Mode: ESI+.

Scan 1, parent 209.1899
very strong [over 60%]: 209.1901 [C14H25O+ precursor] | medium [5 to 25%]: 107.0861 [C8H11+]; 95.0859 [C7H11+]; 125.0963 [C8H13O+ (C6H12 lost)]; 83.0496 [C5H7O+]; 97.0654 [C6H9O+]; 121.1016 [C9H13+ (C5H12O lost)]; 109.1013 [C8H13+]; 135.1170 [C10H15+ (C4H10O lost)]; 81.0705 [C6H9+]; 153.0910; 93.0704 [C7H9+]; 139.1122 [C9H15O+ (C5H10 lost)]; 163.1109; 145.1014; 79.0546 [C6H7+]; 123.0802 [C8H11O+ (C6H14 lost)]; 149.0964; 111.0809 [C7H11O+ (C7H14 lost)]; 179.0851; 95.9568; 111.1170 [C8H15+ (C6H10O lost)] | weak [up to 5%]: 149.1333 [C11H17+ (C3H8O lost)]; 121.0647; 192.1014
Annotation: Ion formula C14H25O+; adduct and structure open. It comes off at 637 s.
Structure candidates, most likely first: undecyl prop-2-enoate, C=CC(=O)OCCCCCCCCCCC as [M+H-H2O]+, p=8%; tetradec-1-yn-5-one, C#CCCC(=O)CCCCCCCCC as [M+H]+, p=3%; not listed, p=89%

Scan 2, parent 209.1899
very strong [over 60%]: 209.1901 [C14H25O+ precursor] | medium [5 to 25%]: 97.0653 [C6H9O+]; 111.0808 [C7H11O+ (C7H14 lost)]; 93.0703 [C7H9+] | weak [up to 5%]: 95.0860 [C7H11+]; 107.0859 [C8H11+]; 81.0705 [C6H9+]; 83.0862 [C6H11+]; 153.1275 [C10H17O+ (C4H8 lost)]; 135.1169 [C10H15+ (C4H10O lost)]; 83.0498 [C5H7O+]; 109.1015 [C8H13+]; 79.0547 [C6H7+]; 125.0965 [C8H13O+ (C6H12 lost)]; 121.1015 [C9H13+ (C5H12O lost)]; 149.1327 [C11H17+ (C3H8O lost)]; 97.1016 [C7H13+]; 91.0549 [C7H7+]; 150.1023; 95.0497 [C6H7O+]; 191.1791; 123.1171 [C9H15+ (C5H10O lost)]; 163.1478 [C12H19+ (C2H6O lost)]; 177.0900; 150.0660
Annotation: Ion formula C14H25O+; adduct and structure open. It comes off at 644 s.

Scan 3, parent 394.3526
very strong [over 60%]: 89.0603; 195.1228 [C8H19O5+] | strong [25 to 60%]: 133.0861; 377.3262 | medium [5 to 25%]: 85.1018 [C6H13+]; 149.0233; 177.1124; 117.0548 [C5H9O3+]; 151.0966 [C6H15O4+]; 107.0708 [C4H11O3+]
Annotation: C21H48NO5+; most likely C21H44O5 as [M+NH4]+. No structure assigned. Class: Organooxygen compounds. It comes off at 657 s.
Structure candidates for C21H44O5 [M+NH4]+, most likely first: 2-[2-[2-(2-tridecoxyethoxy)ethoxy]ethoxy]ethanol, CCCCCCCCCCCCCOCCOCCOCCOCCO, p=13%; 2-[2-[2-(2-tridecan-7-yloxyethoxy)ethoxy]ethoxy]ethanol, CCCCCCC(CCCCCC)OCCOCCOCCOCCO, p=6%; CCCCCCCCCCCC(C)OCCOCCOCCOCCO (in silico), p=4%; not listed, p=77%

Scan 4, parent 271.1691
very strong [over 60%]: 271.1696 [C18H23O2+ precursor] | strong [25 to 60%]: 149.0599 [C9H9O2+] | medium [5 to 25%]: 215.1431 [C15H19O+ (C3H4O lost)]; 229.1586 [C16H21O+ (C2H2O lost)]; 215.1081 [C14H15O2+ (C4H8 lost)]; 151.0755 [C9H11O2+]; 159.0806 [C11H11O+]; 173.0962 | weak [up to 5%]: 133.1015 [C10H13+]; 211.1484 [C16H19+ (C2H4O2 lost)]; 121.1016 [C9H13+]; 213.1276 [C15H17O+ (C3H6O lost)]; 109.0654 [C7H9O+]; 187.1113; 119.0861 [C9H11+]; 149.0960 [C10H13O+]; 159.1170 [C12H15+]; 189.1278 [C13H17O+ (C5H6O lost)]; 145.1017 [C11H13+]; 173.1327 [C13H17+ (C5H6O2 lost)]; 95.0860 [C7H11+]; 253.1592 [C18H21O+ (H2O lost)]; 177.0912 [C11H13O2+ (C7H10 lost)]; 109.1015 [C8H13+]; 105.0705 [C8H9+]; 161.0965 [C11H13O+]; 81.0704 [C6H9+]; 171.1170 [C13H15+]; 147.1169 [C11H15+]; 140.9826; 183.1171 [C14H15+ (C4H8O2 lost)]; 227.1420; 185.1328 [C14H17+ (C4H6O2 lost)]; 163.0752 [C10H11O2+]; 197.1327 [C15H17+ (C3H6O2 lost)]; 85.0291 [C4H5O2+]
Annotation: Ion formula C18H23O2+; adduct and structure open. It comes off at 643 s.

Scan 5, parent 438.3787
very strong [over 60%]: 89.0603; 133.0861 | strong [25 to 60%]: 239.1491 [C10H23O6+]; 421.3525 [C23H49O6+ (NH3 lost)]; 85.1018 [C6H13+] | medium [5 to 25%]: 177.1124; 151.0968 [C6H15O4+] | weak [up to 5%]: 103.0394 [C4H7O3+]; 195.1227 [C8H19O5+]; 97.1019; 99.1175
Annotation: C23H52NO6+; most likely C23H48O6 as [M+NH4]+. No structure assigned. It comes off at 651 s.
Structure candidates for C23H48O6 [M+NH4]+, most likely first: 2-[2-[2-[2-(2-tridecoxyethoxy)ethoxy]ethoxy]ethoxy]ethanol, CCCCCCCCCCCCCOCCOCCOCCOCCOCCO, p=30%; not listed, p=70%

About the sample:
Source given for the study: environmental samples
Instrument: Q Exactive
Study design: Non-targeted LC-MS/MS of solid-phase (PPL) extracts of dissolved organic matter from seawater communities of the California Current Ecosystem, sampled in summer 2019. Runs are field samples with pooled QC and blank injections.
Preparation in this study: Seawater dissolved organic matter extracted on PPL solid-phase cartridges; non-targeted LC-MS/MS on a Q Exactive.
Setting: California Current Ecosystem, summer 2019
Extract: PPL solid-phase extraction
Material: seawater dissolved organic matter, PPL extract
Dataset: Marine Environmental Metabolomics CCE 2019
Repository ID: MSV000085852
